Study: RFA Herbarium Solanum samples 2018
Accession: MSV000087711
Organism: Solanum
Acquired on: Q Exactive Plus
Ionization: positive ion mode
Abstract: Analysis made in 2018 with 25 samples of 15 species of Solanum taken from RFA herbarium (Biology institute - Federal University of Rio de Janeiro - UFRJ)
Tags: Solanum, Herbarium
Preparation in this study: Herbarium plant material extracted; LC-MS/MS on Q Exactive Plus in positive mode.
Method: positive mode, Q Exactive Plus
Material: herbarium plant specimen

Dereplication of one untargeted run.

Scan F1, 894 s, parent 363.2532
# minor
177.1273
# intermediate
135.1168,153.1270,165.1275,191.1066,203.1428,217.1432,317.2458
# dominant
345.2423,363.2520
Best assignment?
Composition C22H35O4+; not identified further. Likely class: Organooxygen compounds. (p = 1.00).
Peaks: m/z 135.1168 C10H15+; m/z 153.1270 C10H17O+; m/z 165.1275 C11H17O+; m/z 177.1273 C12H17O+; m/z 191.1066 C12H15O2+; m/z 203.1428 C14H19O+; m/z 217.1432 C11H21O4+; m/z 345.2423 C22H33O3+ (loss of H2O); m/z 363.2520 C22H35O4+ precursor

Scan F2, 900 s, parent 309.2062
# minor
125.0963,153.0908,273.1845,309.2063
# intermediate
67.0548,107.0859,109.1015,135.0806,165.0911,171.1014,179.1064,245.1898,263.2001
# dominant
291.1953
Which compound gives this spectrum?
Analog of FA 18:3;O2; mass difference -2.0157, -H2. Likely C18H28O4, observed as [M+H]+. The formula is firmer than the structure.
Peaks: m/z 107.0859 C8H11+; m/z 109.1015 C8H13+; m/z 125.0963 C8H13O+; m/z 135.0806 C9H11O+; m/z 245.1898 C17H25O+ (loss of CH2O2 + H2O); m/z 263.2001 C17H27O2+ (loss of CH2O2); m/z 273.1845 C18H25O2+ (loss of 2 H2O); m/z 291.1953 C18H27O3+ (loss of H2O); m/z 309.2063 C18H29O4+ precursor

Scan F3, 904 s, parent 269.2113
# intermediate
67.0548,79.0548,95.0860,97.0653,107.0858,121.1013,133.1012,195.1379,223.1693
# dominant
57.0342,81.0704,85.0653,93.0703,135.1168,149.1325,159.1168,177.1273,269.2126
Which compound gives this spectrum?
Ion formula probably C16H29O3+. (p = 0.86).
Peaks: m/z 57.0342 C3H5O+; m/z 67.0548 C5H7+; m/z 79.0548 C6H7+; m/z 81.0704 C6H9+; m/z 85.0653 C5H9O+; m/z 93.0703 C7H9+; m/z 95.0860 C7H11+; m/z 97.0653 C6H9O+; m/z 107.0858 C8H11+; m/z 121.1013 C9H13+; m/z 133.1012 C10H13+; m/z 135.1168 C10H15+; m/z 149.1325 C11H17+; m/z 195.1379 C12H19O2+ (loss of C4H10O); m/z 223.1693 C14H23O2+ (loss of C2H6O); m/z 269.2126 C16H29O3+ precursor

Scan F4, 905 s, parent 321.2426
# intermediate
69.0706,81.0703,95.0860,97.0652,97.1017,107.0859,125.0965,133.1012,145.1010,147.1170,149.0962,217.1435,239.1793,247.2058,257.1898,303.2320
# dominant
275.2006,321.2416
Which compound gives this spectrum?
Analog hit: FA 18:2;O3 | [M+H-2H2O]+ | delta +28.0313 | +C2H4. Ion formula C20H33O3+. Most simply C2H4 more (chain two carbons longer, or two methyls), position undetermined. The link is tentative.
Peaks: m/z 69.0706 C5H9+; m/z 81.0703 C6H9+; m/z 95.0860 C7H11+; m/z 97.0652 C6H9O+; m/z 97.1017 C7H13+; m/z 107.0859 C8H11+; m/z 125.0965 C8H13O+; m/z 133.1012 C10H13+; m/z 145.1010 C11H13+; m/z 147.1170 C11H15+; m/z 149.0962 C10H13O+; m/z 239.1793 C18H23+ (loss of C2H10O3); m/z 247.2058 C17H27O+ (loss of C3H6O2); m/z 257.1898 C18H25O+ (loss of C2H8O2); m/z 275.2006 C18H27O2+ (loss of C2H6O); m/z 303.2320 C20H31O2+ (loss of H2O); m/z 321.2416 C20H33O3+ precursor

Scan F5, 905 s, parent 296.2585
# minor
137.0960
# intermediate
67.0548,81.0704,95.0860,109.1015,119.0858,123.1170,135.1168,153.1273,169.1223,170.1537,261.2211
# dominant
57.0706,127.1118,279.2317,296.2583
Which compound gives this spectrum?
Composition C18H34NO2+; not identified further. (p = 0.99).
Peaks: m/z 57.0706 C4H9+; m/z 67.0548 C5H7+; m/z 81.0704 C6H9+; m/z 95.0860 C7H11+; m/z 109.1015 C8H13+; m/z 119.0858 C9H11+; m/z 123.1170 C9H15+; m/z 127.1118 C8H15O+; m/z 135.1168 C10H15+; m/z 137.0960 C9H13O+; m/z 153.1273 C10H17O+; m/z 169.1223 C10H17O2+; m/z 170.1537 C10H20NO+; m/z 261.2211 C18H29O+ (loss of H2O + NH3); m/z 279.2317 C18H31O2+ (loss of NH3); m/z 296.2583 C18H34NO2+ precursor

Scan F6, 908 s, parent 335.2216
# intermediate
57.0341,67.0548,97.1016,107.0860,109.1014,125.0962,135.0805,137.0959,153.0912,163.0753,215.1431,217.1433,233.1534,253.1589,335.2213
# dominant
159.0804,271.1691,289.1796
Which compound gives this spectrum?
Composition C20H31O4+; not identified further. (p = 0.99).
Peaks: m/z 57.0341 C3H5O+; m/z 67.0548 C5H7+; m/z 97.1016 C7H13+; m/z 107.0860 C8H11+; m/z 109.1014 C8H13+; m/z 125.0962 C8H13O+; m/z 135.0805 C9H11O+; m/z 137.0959 C9H13O+; m/z 153.0912 C9H13O2+; m/z 159.0804 C11H11O+; m/z 163.0753 C10H11O2+; m/z 215.1431 C15H19O+; m/z 217.1433 C11H21O4+; m/z 233.1534 C15H21O2+; m/z 253.1589 C18H21O+ (loss of C2H10O3); m/z 271.1691 C18H23O2+ (loss of C2H8O2); m/z 289.1796 C18H25O3+ (loss of C2H6O); m/z 335.2213 C20H31O4+ precursor

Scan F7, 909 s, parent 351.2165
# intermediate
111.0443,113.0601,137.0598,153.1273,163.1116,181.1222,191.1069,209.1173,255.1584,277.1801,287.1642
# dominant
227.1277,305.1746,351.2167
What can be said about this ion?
Composition C20H31O5+; not identified further. (p = 0.99).
Peaks: m/z 111.0443 C6H7O2+; m/z 113.0601 C6H9O2+; m/z 137.0598 C8H9O2+; m/z 153.1273 C10H17O+; m/z 163.1116 C11H15O+; m/z 181.1222 C11H17O2+; m/z 191.1069 C12H15O2+; m/z 209.1173 C12H17O3+; m/z 227.1277 C12H19O4+; m/z 255.1584 C14H23O4+ (loss of C6H8O); m/z 277.1801 C17H25O3+ (loss of C3H6O2); m/z 287.1642 C18H23O3+ (loss of C2H8O2); m/z 305.1746 C18H25O4+ (loss of C2H6O); m/z 351.2167 C20H31O5+ precursor

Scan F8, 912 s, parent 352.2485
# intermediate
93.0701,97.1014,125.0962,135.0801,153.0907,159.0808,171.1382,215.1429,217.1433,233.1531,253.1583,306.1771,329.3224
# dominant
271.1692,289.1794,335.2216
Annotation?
C20H34NO4+; most likely C20H30O4 as [M+NH4]+. No structure assigned. (p = 0.97).
Peaks: m/z 93.0701 C7H9+; m/z 97.1014 C7H13+; m/z 125.0962 C8H13O+; m/z 135.0801 C9H11O+; m/z 153.0907 C9H13O2+; m/z 159.0808 C11H11O+; m/z 171.1382 C10H19O2+; m/z 217.1433 C11H21O4+; m/z 233.1531 C15H21O2+; m/z 253.1583 C18H21O+ (loss of C2H13NO3); m/z 271.1692 C18H23O2+ (loss of C2H11NO2); m/z 289.1794 C18H25O3+ (loss of C2H9NO); m/z 335.2216 C20H31O4+ (loss of NH3)

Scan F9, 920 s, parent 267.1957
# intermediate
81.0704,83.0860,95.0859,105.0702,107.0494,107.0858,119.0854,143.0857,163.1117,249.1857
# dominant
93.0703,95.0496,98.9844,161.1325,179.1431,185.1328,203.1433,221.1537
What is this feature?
Composition C16H27O3+; not identified further. (p = 0.99).
Peaks: m/z 81.0704 C6H9+; m/z 83.0860 C6H11+; m/z 93.0703 C7H9+; m/z 95.0496 C6H7O+; m/z 95.0859 C7H11+; m/z 105.0702 C8H9+; m/z 107.0494 C7H7O+; m/z 107.0858 C8H11+; m/z 119.0854 C9H11+; m/z 143.0857 C11H11+; m/z 161.1325 C12H17+; m/z 163.1117 C11H15O+; m/z 179.1431 C12H19O+ (loss of C4H8O2); m/z 185.1328 C14H17+ (loss of C2H10O3); m/z 203.1433 C14H19O+ (loss of C2H8O2); m/z 221.1537 C14H21O2+ (loss of C2H6O); m/z 249.1857 C16H25O2+ (loss of H2O)

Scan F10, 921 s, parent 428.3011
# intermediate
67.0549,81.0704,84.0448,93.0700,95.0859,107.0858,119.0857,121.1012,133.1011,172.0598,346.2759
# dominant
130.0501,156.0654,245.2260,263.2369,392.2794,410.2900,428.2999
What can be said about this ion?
Composition C23H42NO6+; not identified further. (p = 0.99).
Peaks: m/z 67.0549 C5H7+; m/z 81.0704 C6H9+; m/z 84.0448 C4H6NO+; m/z 93.0700 C7H9+; m/z 95.0859 C7H11+; m/z 107.0858 C8H11+; m/z 119.0857 C9H11+; m/z 121.1012 C9H13+; m/z 130.0501 C5H8NO3+; m/z 133.1011 C10H13+; m/z 156.0654 C7H10NO3+; m/z 172.0598 C7H10NO4+; m/z 245.2260 C18H29+; m/z 263.2369 C18H31O+; m/z 392.2794 C23H38NO4+ (loss of 2 H2O); m/z 410.2900 C23H40NO5+ (loss of H2O); m/z 428.2999 C23H42NO6+ precursor

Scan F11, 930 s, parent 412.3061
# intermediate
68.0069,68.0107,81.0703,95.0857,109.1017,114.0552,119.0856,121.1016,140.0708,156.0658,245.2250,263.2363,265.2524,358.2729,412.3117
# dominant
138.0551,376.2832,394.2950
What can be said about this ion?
Composition C23H42NO5+; not identified further. (p = 0.99).
Peaks: m/z 81.0703 C6H9+; m/z 95.0857 C7H11+; m/z 109.1017 C8H13+; m/z 114.0552 C5H8NO2+; m/z 119.0856 C9H11+; m/z 121.1016 C9H13+; m/z 138.0551 C7H8NO2+; m/z 140.0708 C7H10NO2+; m/z 156.0658 C7H10NO3+; m/z 263.2363 C18H31O+; m/z 265.2524 C18H33O+; m/z 394.2950 C23H40NO4+ (loss of H2O)

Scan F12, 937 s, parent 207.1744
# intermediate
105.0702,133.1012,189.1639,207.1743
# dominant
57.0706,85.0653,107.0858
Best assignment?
Composition C14H23O+; not identified further. (p = 1.00).
Peaks: m/z 57.0706 C4H9+; m/z 85.0653 C5H9O+; m/z 105.0702 C8H9+; m/z 107.0858 C8H11+; m/z 133.1012 C10H13+ (loss of C4H10O); m/z 189.1639 C14H21+ (loss of H2O); m/z 207.1743 C14H23O+ precursor

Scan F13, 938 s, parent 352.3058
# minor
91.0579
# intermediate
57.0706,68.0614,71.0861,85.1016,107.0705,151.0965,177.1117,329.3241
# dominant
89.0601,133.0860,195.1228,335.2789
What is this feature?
C18H42NO5+; most likely C18H38O5 as [M+NH4]+. No structure assigned. Likely class: Organooxygen compounds. (p = 0.96).
Ranked candidates for C18H38O5 [M+NH4]+: 2-[2-[2-(2-decoxyethoxy)ethoxy]ethoxy]ethanol, CCCCCCCCCCOCCOCCOCCOCCO (0.37); 2-[2-[2-[2-(8-methylnonoxy)ethoxy]ethoxy]ethoxy]ethanol, CC(C)CCCCCCCOCCOCCOCCOCCO (0.05); something else (0.58)
Peaks: m/z 57.0706 C4H9+; m/z 71.0861 C5H11+; m/z 85.1016 C6H13+; m/z 107.0705 C4H11O3+; m/z 151.0965 C6H15O4+; m/z 195.1228 C8H19O5+; m/z 335.2789 C18H39O5+ (loss of NH3)

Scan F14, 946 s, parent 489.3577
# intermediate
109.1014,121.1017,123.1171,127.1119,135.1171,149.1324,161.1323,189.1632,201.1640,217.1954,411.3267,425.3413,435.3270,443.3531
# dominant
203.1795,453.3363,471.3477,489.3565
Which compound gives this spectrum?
Composition C30H49O5+; not identified further. (p = 0.99).
Ranked candidates: C=C(C)C1CCC2(C)C(O)CC3(C)C(CCC4C(C)(CC(=O)O)C(C(C)(C)C(=O)O)CCC43C)C12 as [M+H]+ (0.06); CC1(C)CCCC(C)(C2CCC3(C)C2C(O)CC2C(C)(CC(=O)O)C(C(C)(C)C(=O)O)CCC23C)O1 as [M+H-H2O]+ (0.03); CC1(C)CCC23CCC4(C)C(CCC5C(C)(CC(=O)O)C(C(C)(C)C(=O)O)CCC54C)C2C1OC3 as [M+H]+ (0.03); something else (0.88)
Peaks: m/z 109.1014 C8H13+; m/z 121.1017 C9H13+; m/z 123.1171 C9H15+; m/z 127.1119 C8H15O+; m/z 135.1171 C10H15+; m/z 149.1324 C11H17+; m/z 161.1323 C12H17+; m/z 189.1632 C14H21+; m/z 201.1640 C15H21+; m/z 203.1795 C15H23+; m/z 217.1954 C16H25+; m/z 411.3267 C28H43O2+ (loss of C2H6O3); m/z 425.3413 C29H45O2+ (loss of CH2O2 + H2O); m/z 435.3270 C30H43O2+ (loss of 3 H2O); m/z 443.3531 C29H47O3+ (loss of CH2O2); m/z 453.3363 C30H45O3+ (loss of 2 H2O); m/z 471.3477 C30H47O4+ (loss of H2O); m/z 489.3565 C30H49O5+ precursor

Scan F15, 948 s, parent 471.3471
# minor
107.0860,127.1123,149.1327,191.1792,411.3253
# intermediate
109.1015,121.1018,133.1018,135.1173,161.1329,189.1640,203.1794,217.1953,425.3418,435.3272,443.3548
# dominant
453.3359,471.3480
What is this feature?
Composition C30H47O4+; not identified further. (p = 0.99) Possibly an in-source product of F14.
Peaks: m/z 107.0860 C8H11+; m/z 109.1015 C8H13+; m/z 121.1018 C9H13+; m/z 127.1123 C8H15O+; m/z 133.1018 C10H13+; m/z 135.1173 C10H15+; m/z 149.1327 C11H17+; m/z 161.1329 C12H17+; m/z 189.1640 C14H21+; m/z 191.1792 C14H23+; m/z 203.1794 C15H23+; m/z 217.1953 C16H25+; m/z 411.3253 C28H43O2+ (loss of C2H4O2); m/z 425.3418 C29H45O2+ (loss of CH2O2); m/z 435.3272 C30H43O2+ (loss of 2 H2O); m/z 453.3359 C30H45O3+ (loss of H2O); m/z 471.3480 C30H47O4+ precursor

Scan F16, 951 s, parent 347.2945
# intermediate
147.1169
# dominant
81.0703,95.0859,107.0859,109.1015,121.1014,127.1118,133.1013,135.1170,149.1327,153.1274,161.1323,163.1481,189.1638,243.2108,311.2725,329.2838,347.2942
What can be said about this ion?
Composition C23H39O2+; not identified further. (p = 0.99).
Peaks: m/z 81.0703 C6H9+; m/z 95.0859 C7H11+; m/z 107.0859 C8H11+; m/z 109.1015 C8H13+; m/z 121.1014 C9H13+; m/z 127.1118 C8H15O+; m/z 133.1013 C10H13+; m/z 135.1170 C10H15+; m/z 147.1169 C11H15+; m/z 149.1327 C11H17+; m/z 153.1274 C10H17O+; m/z 161.1323 C12H17+; m/z 163.1481 C12H19+; m/z 189.1638 C14H21+; m/z 243.2108 C18H27+; m/z 329.2838 C23H37O+ (loss of H2O); m/z 347.2942 C23H39O2+ precursor

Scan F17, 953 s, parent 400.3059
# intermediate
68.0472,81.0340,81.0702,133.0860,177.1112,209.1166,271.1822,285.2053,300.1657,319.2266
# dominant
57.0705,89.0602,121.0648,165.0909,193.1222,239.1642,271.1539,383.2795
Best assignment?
Composition C22H42NO5+; not identified further. (p = 0.99).
Peaks: m/z 57.0705 C4H9+; m/z 81.0340 C5H5O+; m/z 81.0702 C6H9+; m/z 121.0648 C8H9O+; m/z 165.0909 C10H13O2+; m/z 193.1222 C12H17O2+; m/z 209.1166 C12H17O3+; m/z 239.1642 C14H23O3+; m/z 271.1539 C14H23O5+; m/z 285.2053 C16H29O4+; m/z 319.2266 C20H31O3+ (loss of C2H11NO2); m/z 383.2795 C22H39O5+ (loss of NH3)

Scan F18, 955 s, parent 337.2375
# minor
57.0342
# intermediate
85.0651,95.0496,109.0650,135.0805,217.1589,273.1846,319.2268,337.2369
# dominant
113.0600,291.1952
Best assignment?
Composition C20H33O4+; not identified further. (p = 0.99).
Peaks: m/z 57.0342 C3H5O+; m/z 85.0651 C5H9O+; m/z 95.0496 C6H7O+; m/z 109.0650 C7H9O+; m/z 113.0600 C6H9O2+; m/z 135.0805 C9H11O+; m/z 217.1589 C15H21O+; m/z 273.1846 C18H25O2+ (loss of C2H8O2); m/z 291.1952 C18H27O3+ (loss of C2H6O); m/z 319.2268 C20H31O3+ (loss of H2O); m/z 337.2369 C20H33O4+ precursor

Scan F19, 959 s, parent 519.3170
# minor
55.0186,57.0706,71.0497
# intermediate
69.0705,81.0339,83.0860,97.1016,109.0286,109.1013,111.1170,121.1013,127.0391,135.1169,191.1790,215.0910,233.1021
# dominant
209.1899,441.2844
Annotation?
C26H47O10+; most likely C26H46O10 as [M+H]+. No structure assigned. (p = 0.83).
Peaks: m/z 55.0186 C3H3O+; m/z 57.0706 C4H9+; m/z 69.0705 C5H9+; m/z 71.0497 C4H7O+; m/z 81.0339 C5H5O+; m/z 83.0860 C6H11+; m/z 97.1016 C7H13+; m/z 109.0286 C6H5O2+; m/z 109.1013 C8H13+; m/z 111.1170 C8H15+; m/z 121.1013 C9H13+; m/z 127.0391 C6H7O3+; m/z 135.1169 C10H15+; m/z 191.1790 C14H23+; m/z 209.1899 C14H25O+; m/z 215.0910 C10H15O5+; m/z 233.1021 C10H17O6+; m/z 441.2844 C24H41O7+ (loss of C2H6O3)

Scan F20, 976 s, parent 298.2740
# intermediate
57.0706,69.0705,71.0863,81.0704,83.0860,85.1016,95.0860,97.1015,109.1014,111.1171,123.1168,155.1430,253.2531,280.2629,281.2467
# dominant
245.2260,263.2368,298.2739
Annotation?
Composition C18H36NO2+; not identified further. Likely class: Fatty Acyls. (p = 1.00).
Ranked candidates for C18H35NO2 [M+H]+: CCCCCCCCCC(=O)CCCCCCCC(N)=O (in silico) (0.13); 10-oxooctadecanamide, CCCCCCCCC(=O)CCCCCCCCC(N)=O (0.03); something else (0.84)
Peaks: m/z 57.0706 C4H9+; m/z 69.0705 C5H9+; m/z 71.0863 C5H11+; m/z 81.0704 C6H9+; m/z 83.0860 C6H11+; m/z 85.1016 C6H13+; m/z 95.0860 C7H11+; m/z 97.1015 C7H13+; m/z 109.1014 C8H13+; m/z 111.1171 C8H15+; m/z 123.1168 C9H15+; m/z 155.1430 C10H19O+; m/z 245.2260 C18H29+ (loss of 2 H2O + NH3); m/z 253.2531 C17H33O+ (loss of CH3NO); m/z 263.2368 C18H31O+ (loss of H2O + NH3); m/z 280.2629 C18H34NO+ (loss of H2O); m/z 298.2739 C18H36NO2+ precursor

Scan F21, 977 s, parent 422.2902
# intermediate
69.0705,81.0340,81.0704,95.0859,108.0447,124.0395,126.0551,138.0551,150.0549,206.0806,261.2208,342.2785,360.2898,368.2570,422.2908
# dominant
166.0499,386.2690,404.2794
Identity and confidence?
Composition C24H40NO5+; not identified further. (p = 0.99).
Peaks: m/z 69.0705 C5H9+; m/z 81.0340 C5H5O+; m/z 81.0704 C6H9+; m/z 95.0859 C7H11+; m/z 108.0447 C6H6NO+; m/z 124.0395 C6H6NO2+; m/z 126.0551 C6H8NO2+; m/z 138.0551 C7H8NO2+; m/z 150.0549 C8H8NO2+; m/z 166.0499 C8H8NO3+; m/z 206.0806 C11H12NO3+; m/z 261.2208 C18H29O+; m/z 342.2785 C23H36NO+ (loss of CH4O4); m/z 360.2898 C23H38NO2+ (loss of CH2O3); m/z 386.2690 C24H36NO3+ (loss of 2 H2O); m/z 404.2794 C24H38NO4+ (loss of H2O); m/z 422.2908 C24H40NO5+ precursor

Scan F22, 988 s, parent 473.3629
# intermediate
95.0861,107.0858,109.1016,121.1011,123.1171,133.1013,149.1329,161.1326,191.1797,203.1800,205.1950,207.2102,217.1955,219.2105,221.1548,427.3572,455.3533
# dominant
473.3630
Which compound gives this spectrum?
Composition C30H49O4+; not identified further. (p = 1.00).
Peaks: m/z 95.0861 C7H11+; m/z 107.0858 C8H11+; m/z 109.1016 C8H13+; m/z 121.1011 C9H13+; m/z 123.1171 C9H15+; m/z 133.1013 C10H13+; m/z 149.1329 C11H17+; m/z 161.1326 C12H17+; m/z 191.1797 C14H23+; m/z 203.1800 C15H23+; m/z 205.1950 C15H25+; m/z 207.2102 C15H27+; m/z 217.1955 C16H25+; m/z 219.2105 C16H27+; m/z 427.3572 C29H47O2+ (loss of CH2O2); m/z 455.3533 C30H47O3+ (loss of H2O); m/z 473.3630 C30H49O4+ precursor

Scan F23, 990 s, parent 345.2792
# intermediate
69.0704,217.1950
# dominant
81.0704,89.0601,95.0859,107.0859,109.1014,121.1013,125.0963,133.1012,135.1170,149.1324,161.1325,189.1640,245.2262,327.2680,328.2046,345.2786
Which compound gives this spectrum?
Composition C23H37O2+; not identified further. (p = 0.98).
Peaks: m/z 69.0704 C5H9+; m/z 81.0704 C6H9+; m/z 95.0859 C7H11+; m/z 107.0859 C8H11+; m/z 109.1014 C8H13+; m/z 121.1013 C9H13+; m/z 125.0963 C8H13O+; m/z 133.1012 C10H13+; m/z 135.1170 C10H15+; m/z 149.1324 C11H17+; m/z 161.1325 C12H17+; m/z 189.1640 C14H21+; m/z 217.1950 C16H25+; m/z 245.2262 C18H29+; m/z 327.2680 C23H35O+ (loss of H2O); m/z 345.2786 C23H37O2+ precursor

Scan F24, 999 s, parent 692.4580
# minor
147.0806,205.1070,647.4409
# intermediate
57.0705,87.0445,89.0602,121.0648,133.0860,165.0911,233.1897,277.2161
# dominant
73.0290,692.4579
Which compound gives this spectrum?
C35H66NO12+; most likely C35H62O12 as [M+NH4]+. No structure assigned. Likely class: Benzene and substituted derivatives. (p = 0.92).
Ranked candidates for C35H62O12 [M+NH4]+: CC(C)(C)CC(C)(C)c1ccc(OCCOCCOCCOCCOCCOCCOCCOCCOCCOCCOC=O)cc1 (in silico) (0.15); something else (0.85)
Peaks: m/z 57.0705 C4H9+; m/z 73.0290 C3H5O2+; m/z 87.0445 C4H7O2+; m/z 89.0602 C4H9O2+; m/z 121.0648 C8H9O+; m/z 133.0860 C6H13O3+; m/z 147.0806 C10H11O+; m/z 165.0911 C10H13O2+; m/z 205.1070 C9H17O5+; m/z 233.1897 C16H25O+; m/z 277.2161 C18H29O2+; m/z 692.4579 C35H66NO12+ precursor

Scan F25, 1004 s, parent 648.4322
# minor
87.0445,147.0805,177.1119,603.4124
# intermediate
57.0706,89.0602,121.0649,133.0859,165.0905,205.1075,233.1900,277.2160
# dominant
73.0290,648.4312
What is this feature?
C33H62NO11+; most likely C33H58O11 as [M+NH4]+. No structure assigned. Likely class: Benzene and substituted derivatives. (p = 0.93).
Ranked candidates for C33H58O11 [M+NH4]+: CC(C)(C)CC(C)(C)c1ccc(OCCOCCOCCOCCOCCOCCOCCOCCOCCOC=O)cc1 (in silico) (0.16); something else (0.84)
Peaks: m/z 57.0706 C4H9+; m/z 73.0290 C3H5O2+; m/z 87.0445 C4H7O2+; m/z 89.0602 C4H9O2+; m/z 121.0649 C8H9O+; m/z 133.0859 C6H13O3+; m/z 147.0805 C10H11O+; m/z 165.0905 C10H13O2+; m/z 177.1119 C8H17O4+; m/z 205.1075 C9H17O5+; m/z 233.1900 C16H25O+; m/z 277.2160 C18H29O2+; m/z 603.4124 C32H59O10+ (loss of CH3NO); m/z 648.4312 C33H62NO11+ precursor

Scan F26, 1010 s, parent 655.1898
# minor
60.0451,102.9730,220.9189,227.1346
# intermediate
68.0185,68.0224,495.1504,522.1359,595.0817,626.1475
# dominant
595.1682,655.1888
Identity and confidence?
No annotation.

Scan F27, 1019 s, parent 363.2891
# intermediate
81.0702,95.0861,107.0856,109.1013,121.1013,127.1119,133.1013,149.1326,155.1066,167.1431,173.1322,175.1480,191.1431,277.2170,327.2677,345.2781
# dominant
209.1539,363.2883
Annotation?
Ion formula probably C23H39O3+. (p = 0.87).
Peaks: m/z 81.0702 C6H9+; m/z 95.0861 C7H11+; m/z 107.0856 C8H11+; m/z 109.1013 C8H13+; m/z 121.1013 C9H13+; m/z 127.1119 C8H15O+; m/z 133.1013 C10H13+; m/z 149.1326 C11H17+; m/z 155.1066 C9H15O2+; m/z 167.1431 C11H19O+; m/z 173.1322 C13H17+; m/z 175.1480 C13H19+; m/z 191.1431 C13H19O+; m/z 209.1539 C13H21O2+; m/z 277.2170 C18H29O2+ (loss of C5H10O); m/z 327.2677 C23H35O+ (loss of 2 H2O); m/z 345.2781 C23H37O2+ (loss of H2O); m/z 363.2883 C23H39O3+ precursor

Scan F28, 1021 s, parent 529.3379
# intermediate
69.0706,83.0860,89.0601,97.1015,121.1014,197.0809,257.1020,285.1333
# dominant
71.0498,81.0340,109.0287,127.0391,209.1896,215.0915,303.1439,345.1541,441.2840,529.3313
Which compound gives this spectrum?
Composition C28H49O9+; not identified further. (p = 0.94).
Peaks: m/z 69.0706 C5H9+; m/z 71.0498 C4H7O+; m/z 81.0340 C5H5O+; m/z 83.0860 C6H11+; m/z 89.0601 C4H9O2+; m/z 97.1015 C7H13+; m/z 109.0287 C6H5O2+; m/z 121.1014 C9H13+; m/z 127.0391 C6H7O3+; m/z 197.0809 C10H13O4+; m/z 209.1896 C14H25O+; m/z 215.0915 C10H15O5+; m/z 257.1020 C12H17O6+; m/z 285.1333 C14H21O6+; m/z 303.1439 C14H23O7+; m/z 345.1541 C16H25O8+; m/z 441.2840 C24H41O7+ (loss of C4H8O2); m/z 529.3313 C28H49O9+ precursor

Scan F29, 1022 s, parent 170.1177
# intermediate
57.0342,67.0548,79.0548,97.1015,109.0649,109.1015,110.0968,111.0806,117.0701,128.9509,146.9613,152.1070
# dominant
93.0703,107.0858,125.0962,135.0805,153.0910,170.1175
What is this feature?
Composition C9H16NO2+; not identified further. (p = 1.00).
Peaks: m/z 57.0342 C3H5O+; m/z 67.0548 C5H7+; m/z 79.0548 C6H7+ (loss of C3H9NO2); m/z 93.0703 C7H9+ (loss of C2H7NO2); m/z 97.1015 C7H13+ (loss of C2H3NO2); m/z 107.0858 C8H11+ (loss of CH5NO2); m/z 109.0649 C7H9O+ (loss of C2H7NO); m/z 109.1015 C8H13+ (loss of CH3NO2); m/z 110.0968 C7H12N+ (loss of C2H4O2); m/z 111.0806 C7H11O+ (loss of C2H5NO); m/z 117.0701 C9H9+ (loss of 2 H2O + NH3); m/z 125.0962 C8H13O+ (loss of CH3NO); m/z 135.0805 C9H11O+ (loss of H2O + NH3); m/z 152.1070 C9H14NO+ (loss of H2O); m/z 153.0910 C9H13O2+ (loss of NH3); m/z 170.1175 C9H16NO2+ precursor
